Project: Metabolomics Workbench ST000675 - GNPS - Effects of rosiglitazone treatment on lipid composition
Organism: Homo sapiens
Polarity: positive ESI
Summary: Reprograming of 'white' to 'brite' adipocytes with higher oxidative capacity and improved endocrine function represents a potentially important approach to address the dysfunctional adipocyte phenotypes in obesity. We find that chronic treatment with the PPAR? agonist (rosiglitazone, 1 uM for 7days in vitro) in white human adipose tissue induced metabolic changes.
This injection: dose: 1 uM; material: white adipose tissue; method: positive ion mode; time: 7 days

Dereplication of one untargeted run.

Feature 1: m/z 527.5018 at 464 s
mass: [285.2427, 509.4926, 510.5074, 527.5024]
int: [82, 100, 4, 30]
label: ["C17H33O3+", "C33H65O3+ loss of H2O", null, "C33H67O4+ precursor"]
Which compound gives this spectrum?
The ion is C33H67O4+. Class: Glycerolipids.

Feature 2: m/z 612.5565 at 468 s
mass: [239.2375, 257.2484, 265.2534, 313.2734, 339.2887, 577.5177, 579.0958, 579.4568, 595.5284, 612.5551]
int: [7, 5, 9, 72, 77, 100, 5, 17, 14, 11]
label: ["C16H31O+", "C16H33O2+", "C18H33O+", "C19H37O3+", "C21H39O3+", "C37H69O4+ loss of H2O + NH3", null, null, "C37H71O5+ loss of NH3", "C37H74NO5+ precursor"]
Identity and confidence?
Lipid: DG 16:0_18:1 (C37H70O5, [M+NH4]+). Double-bond positions are not determined.

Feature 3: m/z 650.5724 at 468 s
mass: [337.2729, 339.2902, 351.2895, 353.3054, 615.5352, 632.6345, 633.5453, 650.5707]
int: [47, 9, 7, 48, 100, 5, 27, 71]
label: ["C21H37O3+", "C21H39O3+", "C22H39O3+", "C22H41O3+", "C40H71O4+ loss of H2O + NH3", null, "C40H73O5+ loss of NH3", "C40H76NO5+ precursor"]
Which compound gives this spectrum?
[M+NH4]+ of DG 18:2_19:1, C40H72O5 (rule-based lipid annotation). Double-bond positions are not determined.

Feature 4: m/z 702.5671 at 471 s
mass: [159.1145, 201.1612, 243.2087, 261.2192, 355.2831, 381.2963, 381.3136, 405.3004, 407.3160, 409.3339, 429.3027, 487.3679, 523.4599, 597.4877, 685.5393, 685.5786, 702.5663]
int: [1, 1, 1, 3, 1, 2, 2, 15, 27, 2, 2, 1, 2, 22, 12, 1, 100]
label: [null, null, null, null, "C21H39O4+", null, "C27H41O+", "C25H41O4+", "C25H43O4+", "C25H45O4+", "C27H41O4+", null, null, "C39H65O4+", "C43H73O6+ loss of NH3", null, "C43H76NO6+ precursor"]
Best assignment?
Likely formula C43H72O6 ([M+NH4]+, ion C43H76NO6+). Class: Glycerolipids.

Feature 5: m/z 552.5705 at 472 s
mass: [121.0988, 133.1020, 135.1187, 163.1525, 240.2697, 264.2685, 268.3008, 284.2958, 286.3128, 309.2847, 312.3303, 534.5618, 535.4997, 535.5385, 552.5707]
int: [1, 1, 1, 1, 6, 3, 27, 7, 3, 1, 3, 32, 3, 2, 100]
label: [null, "C10H13+", null, null, "C16H34N+", "C18H34N+", "C18H38N+", "C18H38NO+", "C18H40NO+", null, null, "C36H72NO+ loss of H2O", null, null, "C36H74NO2+ precursor"]
Which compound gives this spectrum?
Likely formula C36H73NO2 ([M+H]+, ion C36H74NO2+).
Ranked candidates for C36H73NO2 [M+H]+: N-[(2S,3R)-3-hydroxyoctadecan-2-yl]octadecanamide, CCCCCCCCCCCCCCCCCC(=O)NC(C)C(O)CCCCCCCCCCCCCCC: 0.30; N-(12-hydroxyoctadecyl)octadecanamide, CCCCCCCCCCCCCCCCCC(=O)NCCCCCCCCCCCC(O)CCCCCC: 0.04; something else: 0.66

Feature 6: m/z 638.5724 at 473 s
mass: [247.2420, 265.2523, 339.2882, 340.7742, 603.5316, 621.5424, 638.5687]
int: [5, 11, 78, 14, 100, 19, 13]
label: ["C18H31+", "C18H33O+", "C21H39O3+", null, "C39H71O4+ loss of H2O + NH3", "C39H73O5+ loss of NH3", "C39H76NO5+ precursor"]
Annotation?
DG 18:1_18:1, C39H72O5, [M+NH4]+; diacylglycerol by its class-specific fragments.

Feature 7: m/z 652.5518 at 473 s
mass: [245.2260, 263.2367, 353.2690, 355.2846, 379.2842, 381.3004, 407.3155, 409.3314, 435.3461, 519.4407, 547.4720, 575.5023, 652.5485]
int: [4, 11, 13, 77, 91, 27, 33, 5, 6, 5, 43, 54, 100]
label: ["C18H29+", "C18H31O+", "C21H37O4+", "C21H39O4+", "C23H39O4+", "C23H41O4+", "C25H43O4+", "C25H45O4+", "C27H47O4+", "C33H59O4+", "C35H63O4+", "C37H67O4+ loss of C2H7NO2", "C39H74NO6+ precursor"]
Annotation?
triacylglycerol; TG 36:2; C39H70O6; [M+NH4]+.

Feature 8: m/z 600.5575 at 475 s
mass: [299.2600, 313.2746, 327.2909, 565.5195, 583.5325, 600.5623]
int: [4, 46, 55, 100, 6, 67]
label: ["C18H35O3+", "C19H37O3+", "C20H39O3+", "C36H69O4+ loss of H2O + NH3", "C36H71O5+ loss of NH3", "C36H74NO5+ precursor"]
What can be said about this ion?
Head-group and chain ions give diacylglycerol: DG 16:0_17:0, C36H70O5, [M+NH4]+.

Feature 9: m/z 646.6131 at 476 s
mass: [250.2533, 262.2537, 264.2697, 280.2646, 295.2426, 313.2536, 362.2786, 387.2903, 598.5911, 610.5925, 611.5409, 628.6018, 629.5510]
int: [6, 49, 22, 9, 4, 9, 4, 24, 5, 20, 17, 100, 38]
label: ["C17H32N+", "C18H32N+", "C18H34N+", "C18H34NO+", "C22H31+", "C22H33O+", null, null, "C41H76NO+ loss of CH4O2", "C42H76NO+ loss of 2 H2O", null, "C42H78NO2+ loss of H2O", null]
Annotation?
Likely formula C42H79NO3 ([M+H]+, ion C42H80NO3+). Class: Sphingolipids.

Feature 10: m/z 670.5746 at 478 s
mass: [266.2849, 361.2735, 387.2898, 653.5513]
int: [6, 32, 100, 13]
label: ["C18H36N+", "C23H37O3+", "C25H39O3+", "C43H73O4+ loss of NH3"]
Identity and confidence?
Likely formula C43H72O4 ([M+NH4]+, ion C43H76NO4+). Class: Glycerolipids.

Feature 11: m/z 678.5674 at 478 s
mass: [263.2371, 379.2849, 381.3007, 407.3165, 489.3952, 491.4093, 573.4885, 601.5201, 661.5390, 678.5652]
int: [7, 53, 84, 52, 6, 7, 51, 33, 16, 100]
label: ["C18H31O+", "C23H39O4+", "C23H41O4+", "C25H43O4+", "C31H53O4+", "C31H55O4+", "C37H65O4+", "C39H69O4+ loss of C2H7NO2", "C41H73O6+ loss of NH3", "C41H76NO6+ precursor"]
Which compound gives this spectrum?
triacylglycerol; TG 38:3; C41H72O6; [M+NH4]+.

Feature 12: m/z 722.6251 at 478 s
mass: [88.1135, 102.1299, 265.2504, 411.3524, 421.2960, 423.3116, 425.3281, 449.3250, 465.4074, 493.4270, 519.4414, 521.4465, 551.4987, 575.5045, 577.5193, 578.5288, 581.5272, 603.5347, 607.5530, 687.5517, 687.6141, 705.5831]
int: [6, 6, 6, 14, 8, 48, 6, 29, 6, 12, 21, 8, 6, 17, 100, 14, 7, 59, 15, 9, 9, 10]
label: ["C5H14N+", null, null, null, null, "C25H43O5+", "C25H45O5+", null, null, "C31H57O4+", "C33H59O4+", null, null, "C37H67O4+", "C37H69O4+", null, null, "C39H71O4+", null, null, null, null]
Annotation?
triacylglycerol; TG 41:2; C44H80O6; [M+NH4]+. Only the total of carbons and double bonds is known.

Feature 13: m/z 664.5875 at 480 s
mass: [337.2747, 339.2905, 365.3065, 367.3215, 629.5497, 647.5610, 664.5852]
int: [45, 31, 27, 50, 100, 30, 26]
label: ["C21H37O3+", "C21H39O3+", "C23H41O3+", "C23H43O3+", "C41H73O4+ loss of H2O + NH3", "C41H75O5+ loss of NH3", "C41H78NO5+ precursor"]
What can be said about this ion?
diacylglycerol; DG 38:3; C41H74O5; [M+NH4]+. Only the total of carbons and double bonds is known.

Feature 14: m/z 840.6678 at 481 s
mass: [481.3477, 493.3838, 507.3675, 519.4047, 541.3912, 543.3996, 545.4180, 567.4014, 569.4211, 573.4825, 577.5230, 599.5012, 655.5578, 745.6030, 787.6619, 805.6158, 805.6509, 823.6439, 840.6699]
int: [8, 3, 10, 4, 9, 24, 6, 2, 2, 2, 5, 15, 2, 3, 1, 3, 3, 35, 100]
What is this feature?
Unknown.

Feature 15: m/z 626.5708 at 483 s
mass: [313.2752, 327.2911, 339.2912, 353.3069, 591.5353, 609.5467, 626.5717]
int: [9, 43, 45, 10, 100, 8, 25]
label: ["C19H37O3+", "C20H39O3+", "C21H39O3+", "C22H41O3+", "C38H71O4+ loss of H2O + NH3", "C38H73O5+ loss of NH3", "C38H76NO5+ precursor"]
Best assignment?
diacylglycerol; DG 17:0_18:1; C38H72O5; [M+NH4]+. Chain lengths come from the fragments; sn-positions and double-bond positions are open.

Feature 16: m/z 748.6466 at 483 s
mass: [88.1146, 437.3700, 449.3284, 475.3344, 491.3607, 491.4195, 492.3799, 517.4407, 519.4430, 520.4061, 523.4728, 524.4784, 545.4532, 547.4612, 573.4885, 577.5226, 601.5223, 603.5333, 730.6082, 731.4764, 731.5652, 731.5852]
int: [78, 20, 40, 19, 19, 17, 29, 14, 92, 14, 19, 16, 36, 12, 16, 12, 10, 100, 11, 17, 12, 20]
label: [null, null, "C27H45O5+", null, null, null, null, null, "C33H59O4+", null, "C33H63O4+", null, "C35H61O4+", null, "C37H65O4+", "C37H69O4+", "C39H69O4+", "C39H71O4+", null, null, null, null]
Which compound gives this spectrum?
Precursor ion composition C46H86NO6+; no structure assigned.

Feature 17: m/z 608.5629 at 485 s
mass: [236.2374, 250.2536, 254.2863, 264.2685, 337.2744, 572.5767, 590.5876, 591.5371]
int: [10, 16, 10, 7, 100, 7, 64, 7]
label: ["C16H30N+", "C17H32N+", "C17H36N+", "C18H34N+", "C21H37O3+", null, null, "C38H71O4+ loss of NH3"]
What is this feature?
Ion formula probably C38H74NO4+.

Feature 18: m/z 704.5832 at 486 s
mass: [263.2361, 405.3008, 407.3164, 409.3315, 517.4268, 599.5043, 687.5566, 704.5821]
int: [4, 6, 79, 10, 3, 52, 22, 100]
label: ["C18H31O+", "C25H41O4+", "C25H43O4+", "C25H45O4+", "C33H57O4+", "C39H67O4+", "C43H75O6+ loss of NH3", "C43H78NO6+ precursor"]
Identity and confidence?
triacylglycerol; TG 40:4; C43H74O6; [M+NH4]+. Sum composition; the individual chains are not resolved.

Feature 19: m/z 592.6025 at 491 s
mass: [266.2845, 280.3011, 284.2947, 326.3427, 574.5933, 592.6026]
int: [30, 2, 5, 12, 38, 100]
label: ["C18H36N+", "C19H38N+", "C18H38NO+", "C21H44NO+", "C39H76NO+ loss of H2O", "C39H78NO2+ precursor"]
What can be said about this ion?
The ion is C39H78NO2+. Class: Sphingolipids.

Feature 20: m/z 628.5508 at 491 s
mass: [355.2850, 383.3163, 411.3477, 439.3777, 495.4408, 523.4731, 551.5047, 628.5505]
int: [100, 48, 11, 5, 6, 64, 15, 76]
label: ["C21H39O4+", "C23H43O4+", "C25H47O4+", "C27H51O4+", "C31H59O4+", "C33H63O4+", "C35H67O4+ loss of C2H7NO2", "C37H74NO6+ precursor"]
Annotation?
Level 3: TG 34:0 | C37H70O6 | [M+NH4]+. Sum composition; the individual chains are not resolved.

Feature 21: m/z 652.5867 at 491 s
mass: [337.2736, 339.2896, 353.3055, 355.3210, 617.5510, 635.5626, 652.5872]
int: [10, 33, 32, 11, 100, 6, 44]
label: ["C21H37O3+", "C21H39O3+", "C22H41O3+", "C22H43O3+", "C40H73O4+ loss of H2O + NH3", "C40H75O5+ loss of NH3", "C40H78NO5+ precursor"]
What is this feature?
Lipid: DG 37:2 (C40H74O5, [M+NH4]+). Sum composition; the individual chains are not resolved.

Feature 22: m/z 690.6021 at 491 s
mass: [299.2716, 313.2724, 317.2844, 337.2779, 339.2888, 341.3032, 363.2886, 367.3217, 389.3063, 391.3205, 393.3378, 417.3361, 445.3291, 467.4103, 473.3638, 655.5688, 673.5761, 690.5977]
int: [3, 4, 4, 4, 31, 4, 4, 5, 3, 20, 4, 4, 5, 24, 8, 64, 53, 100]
label: ["C22H35+", "C19H37O3+", "C22H37O+", null, "C21H39O3+", "C21H41O3+", "C23H39O3+", "C23H43O3+", "C25H41O3+", "C25H43O3+", "C25H45O3+", "C27H45O3+", null, "C29H55O4+", null, "C43H75O4+ loss of H2O + NH3", "C43H77O5+ loss of NH3", "C43H80NO5+ precursor"]
Best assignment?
Level 3: DG 18:1_22:3 | C43H76O5 | [M+NH4]+. Chain lengths come from the fragments; sn-positions and double-bond positions are open.

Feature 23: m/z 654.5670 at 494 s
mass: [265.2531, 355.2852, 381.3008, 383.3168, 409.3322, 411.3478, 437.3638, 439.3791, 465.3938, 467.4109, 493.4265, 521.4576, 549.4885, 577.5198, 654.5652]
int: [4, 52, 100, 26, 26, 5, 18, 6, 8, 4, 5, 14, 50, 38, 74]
label: ["C18H33O+", "C21H39O4+", "C23H41O4+", "C23H43O4+", "C25H45O4+", "C25H47O4+", "C27H49O4+", "C27H51O4+", "C29H53O4+", "C29H55O4+", "C31H57O4+", "C33H61O4+", "C35H65O4+", "C37H69O4+ loss of C2H7NO2", "C39H76NO6+ precursor"]
Identity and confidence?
Level 3: TG 36:1 | C39H72O6 | [M+NH4]+. Sum composition; the individual chains are not resolved.

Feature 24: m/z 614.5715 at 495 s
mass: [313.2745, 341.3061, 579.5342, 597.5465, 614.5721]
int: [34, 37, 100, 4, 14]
label: ["C19H37O3+", "C21H41O3+", "C37H71O4+ loss of H2O + NH3", "C37H73O5+ loss of NH3", "C37H76NO5+ precursor"]
What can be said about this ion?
Head-group and chain ions give diacylglycerol: DG 16:0_18:0, C37H72O5, [M+NH4]+.

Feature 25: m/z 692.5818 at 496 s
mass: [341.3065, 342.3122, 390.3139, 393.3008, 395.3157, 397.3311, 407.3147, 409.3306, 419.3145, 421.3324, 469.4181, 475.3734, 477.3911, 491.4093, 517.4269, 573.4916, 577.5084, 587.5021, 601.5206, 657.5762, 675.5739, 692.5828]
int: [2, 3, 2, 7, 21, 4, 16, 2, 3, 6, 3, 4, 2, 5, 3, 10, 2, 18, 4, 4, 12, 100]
label: ["C21H41O3+", null, null, "C24H41O4+", "C24H43O4+", "C24H45O4+", "C25H43O4+", "C25H45O4+", "C26H43O4+", "C26H45O4+", null, null, "C30H53O4+", "C31H55O4+", "C33H57O4+", null, null, "C38H67O4+", "C39H69O4+ loss of C3H9NO2", null, null, "C42H78NO6+ precursor"]
What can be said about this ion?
The ion is C42H78NO6+. Class: Glycerolipids.
